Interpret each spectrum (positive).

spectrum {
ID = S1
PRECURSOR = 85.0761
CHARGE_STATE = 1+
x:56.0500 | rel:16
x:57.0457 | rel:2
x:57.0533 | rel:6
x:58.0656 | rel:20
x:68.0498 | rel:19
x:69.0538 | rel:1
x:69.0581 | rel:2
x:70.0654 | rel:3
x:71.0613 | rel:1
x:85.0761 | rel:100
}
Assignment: The ion is C4H9N2+. Estimated probability 0.92. Elutes at 368 s.
Peak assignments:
- 56.0500 = C3H6N+
- 57.0457 = C2H5N2+
- 58.0656 = C3H8N+
- 68.0498 = C4H6N+
- 71.0613 = C3H7N2+
- 85.0761 = C4H9N2+ precursor

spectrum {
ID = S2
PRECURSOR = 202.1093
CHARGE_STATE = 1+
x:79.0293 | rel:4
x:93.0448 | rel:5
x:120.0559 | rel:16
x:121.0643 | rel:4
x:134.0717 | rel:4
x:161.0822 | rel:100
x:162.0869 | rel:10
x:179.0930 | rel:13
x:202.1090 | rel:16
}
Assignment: The ion is C10H12N5+. Estimated probability 0.99. Elutes at 369 s.
Peak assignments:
- 79.0293 = C4H3N2+
- 93.0448 = C5H5N2+
- 120.0559 = C6H6N3+
- 134.0717 = C7H8N3+
- 161.0822 = C8H9N4+
- 202.1090 = C10H12N5+ precursor

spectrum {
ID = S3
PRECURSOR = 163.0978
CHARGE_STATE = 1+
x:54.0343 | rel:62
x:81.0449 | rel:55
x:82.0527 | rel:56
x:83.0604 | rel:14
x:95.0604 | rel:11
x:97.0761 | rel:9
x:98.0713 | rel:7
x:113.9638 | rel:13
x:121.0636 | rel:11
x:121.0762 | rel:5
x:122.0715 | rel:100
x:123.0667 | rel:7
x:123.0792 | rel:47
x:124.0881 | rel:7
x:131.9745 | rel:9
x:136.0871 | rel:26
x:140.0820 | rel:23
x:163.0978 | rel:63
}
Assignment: The ion is C8H11N4+. Estimated probability 1.00. Elutes at 373 s.
Peak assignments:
- 54.0343 = C3H4N+
- 81.0449 = C4H5N2+
- 83.0604 = C4H7N2+
- 95.0604 = C5H7N2+
- 97.0761 = C5H9N2+
- 98.0713 = C4H8N3+
- 121.0636 = C6H7N3+•
- 121.0762 = C7H9N2+
- 122.0715 = C6H8N3+
- 123.0667 = C5H7N4+
- 123.0792 = C6H9N3+•
- 124.0881 = C6H10N3+
- 136.0871 = C7H10N3+
- 163.0978 = C8H11N4+ precursor

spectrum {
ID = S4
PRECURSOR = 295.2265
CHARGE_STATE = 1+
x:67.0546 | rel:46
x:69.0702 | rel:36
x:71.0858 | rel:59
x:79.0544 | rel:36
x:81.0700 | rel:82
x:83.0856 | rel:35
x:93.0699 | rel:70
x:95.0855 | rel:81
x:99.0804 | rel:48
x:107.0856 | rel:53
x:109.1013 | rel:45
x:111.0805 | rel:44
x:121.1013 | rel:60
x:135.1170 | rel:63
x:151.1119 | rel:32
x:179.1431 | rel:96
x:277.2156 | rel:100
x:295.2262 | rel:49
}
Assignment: Ion C18H31O3+, likely [M+H]+ of C18H30O3; structure open. Estimated probability 0.88. Elutes at 317 s.
Peak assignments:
- 67.0546 = C5H7+
- 69.0702 = C5H9+
- 71.0858 = C5H11+
- 79.0544 = C6H7+
- 81.0700 = C6H9+
- 83.0856 = C6H11+
- 93.0699 = C7H9+
- 95.0855 = C7H11+
- 99.0804 = C6H11O+
- 107.0856 = C8H11+
- 109.1013 = C8H13+
- 111.0805 = C7H11O+
- 121.1013 = C9H13+
- 135.1170 = C10H15+
- 151.1119 = C10H15O+
- 179.1431 = C12H19O+
- 277.2156 = C18H29O2+
- 295.2262 = C18H31O3+ precursor

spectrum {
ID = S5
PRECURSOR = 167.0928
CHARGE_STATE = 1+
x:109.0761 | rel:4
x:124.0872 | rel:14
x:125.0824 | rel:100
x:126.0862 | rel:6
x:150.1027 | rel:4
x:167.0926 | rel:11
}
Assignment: Ion C7H11N4O+, likely [M+H]+ of C7H10N4O; structure open. Likely class: Organonitrogen compounds. Estimated probability 0.95. Elutes at 376 s.
Peak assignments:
- 124.0872 = C6H10N3+
- 125.0824 = C5H9N4+
- 167.0926 = C7H11N4O+ precursor
Candidates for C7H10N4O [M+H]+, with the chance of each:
- CC(=O)Nc1nc(C)nc(C)n1 (in silico) (0.06)
- CC(=O)Nc1nnc(C)c(C)n1 (in silico) (0.05)
- N-[6-(methylamino)pyrimidin-4-yl]acetamide, CNc1cc(NC(C)=O)ncn1 (0.04)
- not listed (0.85)

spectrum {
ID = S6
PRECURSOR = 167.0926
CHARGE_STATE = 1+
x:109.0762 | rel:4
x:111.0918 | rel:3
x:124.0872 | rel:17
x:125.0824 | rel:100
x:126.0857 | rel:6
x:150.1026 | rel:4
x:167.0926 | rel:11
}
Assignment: Ion C7H11N4O+, likely [M+H]+ of C7H10N4O; structure open. Estimated probability 0.95. Elutes at 356 s.
Peak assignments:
- 109.0762 = C6H9N2+
- 124.0872 = C6H10N3+
- 125.0824 = C5H9N4+
- 167.0926 = C7H11N4O+ precursor
Candidates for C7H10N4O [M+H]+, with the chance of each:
- CC(=O)Nc1nc(C)nc(C)n1 (in silico) (0.06)
- CC(=O)Nc1nnc(C)c(C)n1 (in silico) (0.05)
- N-[6-(methylamino)pyrimidin-4-yl]acetamide, CNc1cc(NC(C)=O)ncn1 (0.04)
- not listed (0.85)

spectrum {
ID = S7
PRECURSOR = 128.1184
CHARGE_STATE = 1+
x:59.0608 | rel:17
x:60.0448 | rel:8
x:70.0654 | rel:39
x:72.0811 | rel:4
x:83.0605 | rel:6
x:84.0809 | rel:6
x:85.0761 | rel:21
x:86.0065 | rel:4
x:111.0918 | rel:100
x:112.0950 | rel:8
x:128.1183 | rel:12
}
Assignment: The ion is C6H14N3+. Estimated probability 1.00. Elutes at 359 s.
Peak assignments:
- 59.0608 = C2H7N2+
- 70.0654 = C4H8N+
- 72.0811 = C4H10N+
- 83.0605 = C4H7N2+
- 84.0809 = C5H10N+
- 85.0761 = C4H9N2+
- 111.0918 = C6H11N2+
- 128.1183 = C6H14N3+ precursor
Candidates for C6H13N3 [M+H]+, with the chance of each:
- 2-(2-methyl-4,5-dihydroimidazol-1-yl)ethanamine, CC1=NCCN1CCN (0.10)
- not listed (0.90)

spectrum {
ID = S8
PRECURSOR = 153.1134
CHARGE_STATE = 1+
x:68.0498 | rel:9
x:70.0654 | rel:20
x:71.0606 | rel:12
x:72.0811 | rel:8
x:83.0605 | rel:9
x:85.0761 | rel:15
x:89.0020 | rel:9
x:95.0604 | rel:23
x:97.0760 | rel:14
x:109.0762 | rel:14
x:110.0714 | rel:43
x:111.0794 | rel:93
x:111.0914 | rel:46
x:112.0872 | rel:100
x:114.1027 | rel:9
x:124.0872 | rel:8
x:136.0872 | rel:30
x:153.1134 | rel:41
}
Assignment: The ion is C7H13N4+. Estimated probability 1.00. Elutes at 375 s.
Peak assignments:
- 68.0498 = C4H6N+
- 70.0654 = C4H8N+
- 71.0606 = C3H7N2+
- 72.0811 = C4H10N+
- 83.0605 = C4H7N2+
- 85.0761 = C4H9N2+
- 95.0604 = C5H7N2+
- 97.0760 = C5H9N2+
- 109.0762 = C6H9N2+
- 110.0714 = C5H8N3+
- 111.0914 = C6H11N2+
- 112.0872 = C5H10N3+
- 114.1027 = C5H12N3+
- 124.0872 = C6H10N3+
- 136.0872 = C7H10N3+
- 153.1134 = C7H13N4+ precursor

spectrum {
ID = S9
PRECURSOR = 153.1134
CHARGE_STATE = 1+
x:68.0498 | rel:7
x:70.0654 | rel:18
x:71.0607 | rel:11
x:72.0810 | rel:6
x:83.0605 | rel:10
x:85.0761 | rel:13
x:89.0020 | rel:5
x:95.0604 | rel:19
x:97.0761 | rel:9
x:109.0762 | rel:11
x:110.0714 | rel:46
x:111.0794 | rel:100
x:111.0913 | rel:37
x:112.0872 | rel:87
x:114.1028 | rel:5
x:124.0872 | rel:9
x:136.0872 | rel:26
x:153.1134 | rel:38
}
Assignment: The ion is C7H13N4+. Estimated probability 1.00. Elutes at 365 s.
Peak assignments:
- 68.0498 = C4H6N+
- 70.0654 = C4H8N+
- 71.0607 = C3H7N2+
- 72.0810 = C4H10N+
- 83.0605 = C4H7N2+
- 85.0761 = C4H9N2+
- 95.0604 = C5H7N2+
- 97.0761 = C5H9N2+
- 109.0762 = C6H9N2+
- 110.0714 = C5H8N3+
- 111.0913 = C6H11N2+
- 112.0872 = C5H10N3+
- 114.1028 = C5H12N3+
- 124.0872 = C6H10N3+
- 136.0872 = C7H10N3+
- 153.1134 = C7H13N4+ precursor

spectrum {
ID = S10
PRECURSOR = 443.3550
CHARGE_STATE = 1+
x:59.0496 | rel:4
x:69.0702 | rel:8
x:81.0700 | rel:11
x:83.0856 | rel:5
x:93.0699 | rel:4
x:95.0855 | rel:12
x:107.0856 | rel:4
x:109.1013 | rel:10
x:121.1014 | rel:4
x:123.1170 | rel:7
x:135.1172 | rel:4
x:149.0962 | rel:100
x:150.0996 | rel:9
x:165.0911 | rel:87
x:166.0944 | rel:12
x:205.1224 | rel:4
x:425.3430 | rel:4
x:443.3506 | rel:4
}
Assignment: The ion is C29H47O3+. Estimated probability 0.99. Elutes at 322 s.
Peak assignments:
- 59.0496 = C3H7O+
- 69.0702 = C5H9+
- 81.0700 = C6H9+
- 83.0856 = C6H11+
- 95.0855 = C7H11+
- 107.0856 = C8H11+
- 109.1013 = C8H13+
- 121.1014 = C9H13+
- 123.1170 = C9H15+
- 135.1172 = C10H15+
- 149.0962 = C10H13O+
- 165.0911 = C10H13O2+
- 205.1224 = C13H17O2+
- 425.3430 = C29H45O2+
- 443.3506 = C29H47O3+ precursor

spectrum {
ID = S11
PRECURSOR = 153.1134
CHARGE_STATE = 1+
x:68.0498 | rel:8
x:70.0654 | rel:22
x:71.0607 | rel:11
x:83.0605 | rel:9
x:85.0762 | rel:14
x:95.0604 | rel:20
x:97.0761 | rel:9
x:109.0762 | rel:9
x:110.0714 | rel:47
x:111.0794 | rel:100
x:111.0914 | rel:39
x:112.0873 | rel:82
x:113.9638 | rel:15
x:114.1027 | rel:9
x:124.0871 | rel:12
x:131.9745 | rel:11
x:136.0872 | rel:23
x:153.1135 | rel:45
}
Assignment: The ion is C7H13N4+. Estimated probability 1.00. Elutes at 345 s.
Peak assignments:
- 68.0498 = C4H6N+
- 70.0654 = C4H8N+
- 71.0607 = C3H7N2+
- 83.0605 = C4H7N2+
- 85.0762 = C4H9N2+
- 95.0604 = C5H7N2+
- 97.0761 = C5H9N2+
- 109.0762 = C6H9N2+
- 110.0714 = C5H8N3+
- 111.0914 = C6H11N2+
- 112.0873 = C5H10N3+
- 114.1027 = C5H12N3+
- 124.0871 = C6H10N3+
- 136.0872 = C7H10N3+
- 153.1135 = C7H13N4+ precursor

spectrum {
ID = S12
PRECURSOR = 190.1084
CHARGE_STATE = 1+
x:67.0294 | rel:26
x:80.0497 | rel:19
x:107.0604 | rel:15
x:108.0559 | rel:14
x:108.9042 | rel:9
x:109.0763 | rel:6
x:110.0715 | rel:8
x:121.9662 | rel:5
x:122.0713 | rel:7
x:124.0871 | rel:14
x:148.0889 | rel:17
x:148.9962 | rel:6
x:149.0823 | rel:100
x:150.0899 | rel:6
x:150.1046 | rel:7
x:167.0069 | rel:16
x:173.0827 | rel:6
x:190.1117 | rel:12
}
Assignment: The ion is C9H12N5+. Estimated probability 0.99. Elutes at 364 s.
Peak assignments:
- 67.0294 = C3H3N2+
- 80.0497 = C5H6N+
- 107.0604 = C6H7N2+
- 108.0559 = C5H6N3+
- 109.0763 = C6H9N2+
- 110.0715 = C5H8N3+
- 122.0713 = C6H8N3+
- 124.0871 = C6H10N3+
- 149.0823 = C7H9N4+
- 173.0827 = C9H9N4+

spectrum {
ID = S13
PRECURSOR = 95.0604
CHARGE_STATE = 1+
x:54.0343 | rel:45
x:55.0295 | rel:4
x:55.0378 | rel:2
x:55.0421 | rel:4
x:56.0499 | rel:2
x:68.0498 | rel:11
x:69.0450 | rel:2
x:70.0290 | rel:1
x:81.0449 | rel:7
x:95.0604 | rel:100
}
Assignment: The ion is C5H7N2+. Estimated probability 0.92. Elutes at 378 s.
Peak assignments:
- 54.0343 = C3H4N+
- 55.0295 = C2H3N2+
- 56.0499 = C3H6N+
- 68.0498 = C4H6N+
- 81.0449 = C4H5N2+
- 95.0604 = C5H7N2+ precursor

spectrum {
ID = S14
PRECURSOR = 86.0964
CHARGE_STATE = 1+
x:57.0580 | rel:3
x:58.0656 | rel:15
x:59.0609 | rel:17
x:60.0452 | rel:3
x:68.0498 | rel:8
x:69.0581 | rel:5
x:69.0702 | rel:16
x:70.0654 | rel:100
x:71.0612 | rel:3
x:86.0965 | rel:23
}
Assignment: Ion C5H12N+, likely [M+H]+ of C5H11N; structure open. Estimated probability 0.99. Elutes at 331 s.
Peak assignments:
- 58.0656 = C3H8N+
- 69.0702 = C5H9+
- 70.0654 = C4H8N+
- 86.0965 = C5H12N+ precursor
Candidates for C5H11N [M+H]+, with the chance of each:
- Piperidine, C1CCNCC1 (0.09)
- Cyclopentylamine, NC1CCCC1 (0.04)
- not listed (0.87)

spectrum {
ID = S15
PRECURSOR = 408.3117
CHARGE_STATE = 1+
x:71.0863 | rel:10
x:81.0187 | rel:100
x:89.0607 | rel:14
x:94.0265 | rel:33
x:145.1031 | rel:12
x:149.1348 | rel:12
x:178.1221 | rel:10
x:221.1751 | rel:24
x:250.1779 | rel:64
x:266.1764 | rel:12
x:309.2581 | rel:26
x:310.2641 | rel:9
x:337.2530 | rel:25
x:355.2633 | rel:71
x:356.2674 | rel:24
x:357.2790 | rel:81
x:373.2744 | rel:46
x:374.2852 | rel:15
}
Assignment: 12-Ketolithocholic acid, CC(CCC(=O)O)C1CCC2C3CCC4CC(O)CCC4(C)C3CC(=O)C12C or a close isomer (C24H38O4, [M+NH4]+). Estimated probability 0.93. Elutes at 349 s.
Peak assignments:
- 71.0863 = C5H11+
- 81.0187 = CH5O4+
- 178.1221 = C11H16NO+
- 221.1751 = C11H25O4+
- 266.1764 = C15H24NO3+
- 309.2581 = C23H33+
- 337.2530 = C24H33O+
- 355.2633 = C24H35O2+
- 373.2744 = C24H37O3+
Candidates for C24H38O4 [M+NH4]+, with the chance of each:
- 12-Ketolithocholic acid, CC(CCC(=O)O)C1CCC2C3CCC4CC(O)CCC4(C)C3CC(=O)C12C (0.42)
- 7alpha-hydroxy-3-oxo-5beta-cholan-24-oate, CC(CCC(=O)O)C1CCC2C3C(O)CC4CC(=O)CCC4(C)C3CCC12C (0.26)
- CC(CCC(=O)O)C1CCC2C3CC(=O)C4CC(O)CCC4(C)C3CCC12C (0.08)
- 3beta-Hydroxy-11-oxo-5beta-cholan-24-oic Acid, CC(CCC(=O)O)C1CCC2C3CCC4CC(O)CCC4(C)C3C(=O)CC12C (0.06)
- 7beta-Hydroxy-12-oxo-5beta-cholan-24-oic Acid, CC(CCC(=O)O)C1CCC2C3C(O)CC4CCCCC4(C)C3CC(=O)C12C (0.04)
- not listed (0.14)

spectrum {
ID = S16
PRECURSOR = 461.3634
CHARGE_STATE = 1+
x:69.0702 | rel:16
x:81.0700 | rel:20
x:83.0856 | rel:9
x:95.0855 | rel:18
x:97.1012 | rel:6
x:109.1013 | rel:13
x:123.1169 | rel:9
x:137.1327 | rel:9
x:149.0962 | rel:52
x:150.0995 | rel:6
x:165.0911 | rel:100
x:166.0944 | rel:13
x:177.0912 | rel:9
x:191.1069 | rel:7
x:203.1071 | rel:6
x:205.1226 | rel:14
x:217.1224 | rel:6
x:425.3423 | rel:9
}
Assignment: The ion is C29H49O4+. Estimated probability 0.90. Elutes at 318 s.
Peak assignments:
- 69.0702 = C5H9+
- 81.0700 = C6H9+
- 83.0856 = C6H11+
- 95.0855 = C7H11+
- 97.1012 = C7H13+
- 109.1013 = C8H13+
- 123.1169 = C9H15+
- 137.1327 = C10H17+
- 149.0962 = C10H13O+
- 165.0911 = C10H13O2+
- 177.0912 = C11H13O2+
- 191.1069 = C12H15O2+
- 203.1071 = C13H15O2+
- 205.1226 = C13H17O2+
- 217.1224 = C14H17O2+
- 425.3423 = C29H45O2+

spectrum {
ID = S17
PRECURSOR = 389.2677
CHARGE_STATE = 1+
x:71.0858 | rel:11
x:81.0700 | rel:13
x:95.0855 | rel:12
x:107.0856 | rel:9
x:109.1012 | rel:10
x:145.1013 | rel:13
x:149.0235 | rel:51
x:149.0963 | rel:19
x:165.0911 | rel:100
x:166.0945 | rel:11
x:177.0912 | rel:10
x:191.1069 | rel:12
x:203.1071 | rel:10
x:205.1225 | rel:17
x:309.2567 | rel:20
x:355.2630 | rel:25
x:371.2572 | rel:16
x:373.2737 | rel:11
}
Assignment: The ion is C24H37O4+. Estimated probability 0.99. Elutes at 318 s.
Peak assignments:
- 71.0858 = C5H11+
- 81.0700 = C6H9+
- 95.0855 = C7H11+
- 107.0856 = C8H11+
- 109.1012 = C8H13+
- 145.1013 = C11H13+
- 149.0235 = C8H5O3+
- 149.0963 = C10H13O+
- 165.0911 = C10H13O2+
- 177.0912 = C11H13O2+
- 191.1069 = C12H15O2+
- 203.1071 = C13H15O2+
- 205.1225 = C13H17O2+
- 309.2567 = C23H33+
- 371.2572 = C24H35O3+

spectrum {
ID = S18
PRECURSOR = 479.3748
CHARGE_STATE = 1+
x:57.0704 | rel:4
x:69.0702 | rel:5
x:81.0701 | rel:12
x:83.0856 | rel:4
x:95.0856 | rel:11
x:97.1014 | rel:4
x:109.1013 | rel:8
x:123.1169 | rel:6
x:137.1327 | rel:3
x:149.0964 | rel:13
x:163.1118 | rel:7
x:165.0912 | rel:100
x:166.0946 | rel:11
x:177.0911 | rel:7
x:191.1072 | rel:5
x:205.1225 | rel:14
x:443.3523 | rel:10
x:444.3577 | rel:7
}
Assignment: Ion C29H51O5+, likely [M+H]+ of C29H50O5; structure open. Likely class: Prenol lipids. Estimated probability 0.96. Elutes at 331 s.
Peak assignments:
- 69.0702 = C5H9+
- 81.0701 = C6H9+
- 95.0856 = C7H11+
- 109.1013 = C8H13+
- 123.1169 = C9H15+
- 149.0964 = C10H13O+
- 163.1118 = C11H15O+
- 165.0912 = C10H13O2+
- 177.0911 = C11H13O2+
- 191.1072 = C12H15O2+
- 205.1225 = C13H17O2+
- 443.3523 = C29H47O3+
Candidates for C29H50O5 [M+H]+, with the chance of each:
- Cc1c(C)c2c(c(C)c1O)CCC(C)(CCCC(C)CCCC(C)(O)CCC(O)C(C)(C)O)O2 (0.30)
- Cc1c(C)c2c(c(C)c1O)CCC(C)(CCCC(CO)CCCC(CO)CCCC(C)CO)O2 (0.12)
- CCC(O)C(O)CCC(C)(O)CCCC(C)CCCC1(C)CCc2c(C)c(O)c(C)c(C)c2O1 (0.06)
- not listed (0.52)

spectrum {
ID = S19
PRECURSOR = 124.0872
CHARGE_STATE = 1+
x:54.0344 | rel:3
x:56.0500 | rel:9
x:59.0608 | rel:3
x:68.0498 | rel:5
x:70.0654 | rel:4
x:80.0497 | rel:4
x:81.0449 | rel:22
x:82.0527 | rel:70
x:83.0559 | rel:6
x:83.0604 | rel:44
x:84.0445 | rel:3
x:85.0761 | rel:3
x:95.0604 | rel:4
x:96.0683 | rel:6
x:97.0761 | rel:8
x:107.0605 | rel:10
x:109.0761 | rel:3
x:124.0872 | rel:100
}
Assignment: The ion is C6H10N3+. Estimated probability 1.00. Elutes at 342 s.
Peak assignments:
- 54.0344 = C3H4N+
- 56.0500 = C3H6N+
- 59.0608 = C2H7N2+
- 68.0498 = C4H6N+
- 70.0654 = C4H8N+
- 80.0497 = C5H6N+
- 81.0449 = C4H5N2+
- 83.0604 = C4H7N2+
- 85.0761 = C4H9N2+
- 95.0604 = C5H7N2+
- 97.0761 = C5H9N2+
- 107.0605 = C6H7N2+
- 124.0872 = C6H10N3+ precursor

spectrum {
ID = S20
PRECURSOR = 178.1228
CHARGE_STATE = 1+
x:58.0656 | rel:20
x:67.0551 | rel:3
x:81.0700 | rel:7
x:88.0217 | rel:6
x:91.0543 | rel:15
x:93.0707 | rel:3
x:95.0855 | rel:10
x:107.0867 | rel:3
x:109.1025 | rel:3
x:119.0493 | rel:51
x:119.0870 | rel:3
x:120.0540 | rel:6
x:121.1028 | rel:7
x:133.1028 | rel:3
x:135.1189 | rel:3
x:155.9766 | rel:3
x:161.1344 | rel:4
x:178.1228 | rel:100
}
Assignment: The ion is C11H16NO+. Estimated probability 1.00. Elutes at 325 s.
Peak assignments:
- 58.0656 = C3H8N+
- 67.0551 = C5H7+
- 81.0700 = C6H9+
- 91.0543 = C7H7+
- 93.0707 = C7H9+
- 95.0855 = C7H11+
- 107.0867 = C8H11+
- 119.0493 = C8H7O+
- 178.1228 = C11H16NO+ precursor
Candidates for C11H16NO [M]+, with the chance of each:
- (3-formylphenyl)methyl-trimethylazanium, C[N+](C)(C)Cc1cccc(C=O)c1 (0.27)
- (2-formylphenyl)methyl-trimethylazanium, C[N+](C)(C)Cc1ccccc1C=O (0.27)
- trimethyl(phenacyl)azanium, C[N+](C)(C)CC(=O)c1ccccc1 (0.16)
- (4-formylphenyl)methyl-trimethylazanium, C[N+](C)(C)Cc1ccc(C=O)cc1 (0.04)
- not listed (0.26)

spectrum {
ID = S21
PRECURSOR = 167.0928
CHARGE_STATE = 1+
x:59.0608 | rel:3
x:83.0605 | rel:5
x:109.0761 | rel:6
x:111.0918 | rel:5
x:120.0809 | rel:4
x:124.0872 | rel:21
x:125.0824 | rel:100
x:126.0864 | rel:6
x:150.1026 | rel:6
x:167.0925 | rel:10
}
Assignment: Ion C7H11N4O+, likely [M+H]+ of C7H10N4O; structure open. Estimated probability 0.95. Elutes at 345 s.
Peak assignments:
- 83.0605 = C4H7N2+
- 109.0761 = C6H9N2+
- 111.0918 = C6H11N2+
- 124.0872 = C6H10N3+
- 125.0824 = C5H9N4+
- 167.0925 = C7H11N4O+ precursor
Candidates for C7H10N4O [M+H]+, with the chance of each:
- CC(=O)Nc1nc(C)nc(C)n1 (in silico) (0.06)
- CC(=O)Nc1nnc(C)c(C)n1 (in silico) (0.05)
- N-[6-(methylamino)pyrimidin-4-yl]acetamide, CNc1cc(NC(C)=O)ncn1 (0.04)
- not listed (0.85)

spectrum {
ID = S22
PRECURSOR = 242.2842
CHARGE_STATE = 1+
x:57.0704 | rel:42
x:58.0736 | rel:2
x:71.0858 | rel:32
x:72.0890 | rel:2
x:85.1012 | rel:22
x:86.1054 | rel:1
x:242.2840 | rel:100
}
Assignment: The ion is C16H36N+. Estimated probability 1.00. Elutes at 332 s.
Peak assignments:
- 57.0704 = C4H9+
- 71.0858 = C5H11+
- 85.1012 = C6H13+
- 242.2840 = C16H36N+ precursor

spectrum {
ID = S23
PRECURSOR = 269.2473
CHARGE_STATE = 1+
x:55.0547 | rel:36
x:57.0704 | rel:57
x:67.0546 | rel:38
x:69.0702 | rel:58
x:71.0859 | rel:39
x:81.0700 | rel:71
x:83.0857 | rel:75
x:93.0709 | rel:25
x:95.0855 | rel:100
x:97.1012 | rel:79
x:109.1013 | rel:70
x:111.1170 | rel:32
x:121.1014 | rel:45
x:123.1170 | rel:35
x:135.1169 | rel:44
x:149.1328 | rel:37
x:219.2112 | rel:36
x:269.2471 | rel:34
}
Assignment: The ion is C17H33O2+. Estimated probability 1.00. Elutes at 334 s.
Peak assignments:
- 55.0547 = C4H7+
- 57.0704 = C4H9+
- 67.0546 = C5H7+
- 69.0702 = C5H9+
- 71.0859 = C5H11+
- 81.0700 = C6H9+
- 83.0857 = C6H11+
- 93.0709 = C7H9+
- 95.0855 = C7H11+
- 97.1012 = C7H13+
- 109.1013 = C8H13+
- 111.1170 = C8H15+
- 121.1014 = C9H13+
- 123.1170 = C9H15+
- 135.1169 = C10H15+
- 219.2112 = C16H27+
- 269.2471 = C17H33O2+ precursor
Candidates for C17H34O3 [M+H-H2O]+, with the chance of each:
- methyl 7-hydroxyhexadecanoate, CCCCCCCCCC(O)CCCCCC(=O)OC (0.07)
- methyl 10-hydroxyhexadecanoate, CCCCCCC(O)CCCCCCCCC(=O)OC (0.07)
- methyl 8-hydroxyhexadecanoate, CCCCCCCCC(O)CCCCCCC(=O)OC (0.06)
- methyl 6-hydroxyhexadecanoate, CCCCCCCCCCC(O)CCCCC(=O)OC (0.05)
- methyl 9-hydroxyhexadecanoate, CCCCCCCC(O)CCCCCCCC(=O)OC (0.03)
- not listed (0.72)

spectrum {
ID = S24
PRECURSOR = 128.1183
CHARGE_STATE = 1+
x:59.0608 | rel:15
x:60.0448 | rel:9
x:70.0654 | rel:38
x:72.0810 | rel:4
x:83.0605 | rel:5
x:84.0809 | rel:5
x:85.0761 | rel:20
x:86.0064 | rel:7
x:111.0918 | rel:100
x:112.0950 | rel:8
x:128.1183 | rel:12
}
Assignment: The ion is C6H14N3+. Estimated probability 1.00. Elutes at 370 s.
Peak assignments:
- 59.0608 = C2H7N2+
- 70.0654 = C4H8N+
- 83.0605 = C4H7N2+
- 84.0809 = C5H10N+
- 85.0761 = C4H9N2+
- 111.0918 = C6H11N2+
- 128.1183 = C6H14N3+ precursor
Candidates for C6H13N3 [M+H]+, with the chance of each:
- 2-(2-methyl-4,5-dihydroimidazol-1-yl)ethanamine, CC1=NCCN1CCN (0.10)
- not listed (0.90)

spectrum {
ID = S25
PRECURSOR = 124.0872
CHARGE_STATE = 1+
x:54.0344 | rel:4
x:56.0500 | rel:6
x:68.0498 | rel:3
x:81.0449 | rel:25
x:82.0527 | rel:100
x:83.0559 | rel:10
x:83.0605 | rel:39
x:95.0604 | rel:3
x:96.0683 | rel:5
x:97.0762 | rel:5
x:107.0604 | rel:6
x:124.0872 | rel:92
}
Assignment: The ion is C6H10N3+. Estimated probability 1.00. Elutes at 360 s.
Peak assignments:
- 54.0344 = C3H4N+
- 56.0500 = C3H6N+
- 81.0449 = C4H5N2+
- 83.0605 = C4H7N2+
- 97.0762 = C5H9N2+
- 107.0604 = C6H7N2+
- 124.0872 = C6H10N3+ precursor

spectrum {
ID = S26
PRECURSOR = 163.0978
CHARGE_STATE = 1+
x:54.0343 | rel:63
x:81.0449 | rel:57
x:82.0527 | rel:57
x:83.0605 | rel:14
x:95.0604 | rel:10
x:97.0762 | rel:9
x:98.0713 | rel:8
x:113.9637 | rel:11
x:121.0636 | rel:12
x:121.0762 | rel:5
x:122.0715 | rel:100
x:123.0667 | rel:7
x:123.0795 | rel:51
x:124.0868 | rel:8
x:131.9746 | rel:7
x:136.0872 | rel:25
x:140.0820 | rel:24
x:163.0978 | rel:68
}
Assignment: The ion is C8H11N4+. Estimated probability 1.00. Elutes at 352 s.
Peak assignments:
- 54.0343 = C3H4N+
- 81.0449 = C4H5N2+
- 83.0605 = C4H7N2+
- 95.0604 = C5H7N2+
- 97.0762 = C5H9N2+
- 98.0713 = C4H8N3+
- 121.0636 = C6H7N3+•
- 121.0762 = C7H9N2+
- 122.0715 = C6H8N3+
- 123.0667 = C5H7N4+
- 123.0795 = C6H9N3+•
- 124.0868 = C6H10N3+
- 136.0872 = C7H10N3+
- 163.0978 = C8H11N4+ precursor

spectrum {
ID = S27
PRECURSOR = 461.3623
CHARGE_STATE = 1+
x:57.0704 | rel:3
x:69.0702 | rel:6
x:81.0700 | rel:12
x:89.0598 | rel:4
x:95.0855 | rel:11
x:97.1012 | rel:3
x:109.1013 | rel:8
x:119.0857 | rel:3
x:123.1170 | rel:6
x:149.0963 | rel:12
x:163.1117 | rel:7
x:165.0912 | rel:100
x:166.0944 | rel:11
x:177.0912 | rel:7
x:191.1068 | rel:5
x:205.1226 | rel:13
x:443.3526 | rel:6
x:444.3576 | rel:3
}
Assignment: The ion is C29H49O4+. Estimated probability 1.00. Elutes at 330 s.
Peak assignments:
- 69.0702 = C5H9+
- 81.0700 = C6H9+
- 95.0855 = C7H11+
- 109.1013 = C8H13+
- 123.1170 = C9H15+
- 149.0963 = C10H13O+
- 163.1117 = C11H15O+
- 165.0912 = C10H13O2+
- 177.0912 = C11H13O2+
- 191.1068 = C12H15O2+
- 205.1226 = C13H17O2+
- 443.3526 = C29H47O3+

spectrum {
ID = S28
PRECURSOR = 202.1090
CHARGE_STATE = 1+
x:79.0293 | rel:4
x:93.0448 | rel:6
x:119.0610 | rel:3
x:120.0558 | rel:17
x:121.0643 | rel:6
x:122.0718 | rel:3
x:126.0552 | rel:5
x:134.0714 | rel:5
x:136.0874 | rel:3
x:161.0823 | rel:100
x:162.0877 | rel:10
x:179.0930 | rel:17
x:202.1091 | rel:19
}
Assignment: The ion is C10H12N5+. Estimated probability 0.99. Elutes at 348 s.
Peak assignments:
- 79.0293 = C4H3N2+
- 93.0448 = C5H5N2+
- 120.0558 = C6H6N3+
- 134.0714 = C7H8N3+
- 161.0823 = C8H9N4+
- 202.1091 = C10H12N5+ precursor

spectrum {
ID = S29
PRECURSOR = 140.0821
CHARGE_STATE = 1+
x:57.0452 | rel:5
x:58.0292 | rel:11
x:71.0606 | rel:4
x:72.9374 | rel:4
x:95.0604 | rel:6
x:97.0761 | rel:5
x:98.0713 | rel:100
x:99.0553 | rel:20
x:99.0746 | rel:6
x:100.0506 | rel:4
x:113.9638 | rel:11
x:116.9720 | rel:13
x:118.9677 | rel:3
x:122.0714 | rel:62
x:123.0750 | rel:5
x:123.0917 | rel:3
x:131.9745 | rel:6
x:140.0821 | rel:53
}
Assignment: The ion is C6H10N3O+. Estimated probability 0.99. Elutes at 351 s.
Peak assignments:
- 57.0452 = C2H5N2+
- 58.0292 = C2H4NO+
- 71.0606 = C3H7N2+
- 95.0604 = C5H7N2+
- 97.0761 = C5H9N2+
- 98.0713 = C4H8N3+
- 99.0553 = C4H7N2O+
- 100.0506 = C3H6N3O+
- 122.0714 = C6H8N3+
- 140.0821 = C6H10N3O+ precursor

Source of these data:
Species: Mus musculus
Mass spectrometer: Q-Exactive
Preparation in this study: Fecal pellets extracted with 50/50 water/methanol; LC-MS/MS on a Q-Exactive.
Cage: 12
Setting: On counter
Extract: 50/50 water/methanol
Latitude and longitude as deposited: 32.84 N, 117.26 W
Genotype: LDLR knockout
Dose: 4 weeks
Material: feces
Medium: high-fat diet
Treatment: room air control
Time: collection 2
Data set: Mouse Fecal Metabolites
Keywords: Mouse, Fecal, Feces
